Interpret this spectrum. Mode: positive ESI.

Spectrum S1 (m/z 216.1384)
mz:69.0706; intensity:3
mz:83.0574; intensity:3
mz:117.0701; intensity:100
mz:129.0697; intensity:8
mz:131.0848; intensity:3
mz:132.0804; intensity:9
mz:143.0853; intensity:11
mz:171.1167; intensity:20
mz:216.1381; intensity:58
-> Composition C14H18NO+; not identified further. Estimated probability 0.99. Retention 7.9 min.
Peaks:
  117.0701 = C9H9+ loss of C5H9NO
  129.0697 = C10H9+ loss of C4H9NO
  132.0804 = C9H10N+ loss of C5H8O
  143.0853 = C11H11+ loss of C3H7NO
  171.1167 = C13H15+ loss of CH3NO
  216.1381 = C14H18NO+ (precursor)

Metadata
Source given for the study: environmental samples
MS platform: Q Exactive HF
Preparation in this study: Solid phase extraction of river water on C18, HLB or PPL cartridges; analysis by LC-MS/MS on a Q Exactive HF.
Extract: HLB solid phase extraction
Material: river water dissolved organic matter
Project: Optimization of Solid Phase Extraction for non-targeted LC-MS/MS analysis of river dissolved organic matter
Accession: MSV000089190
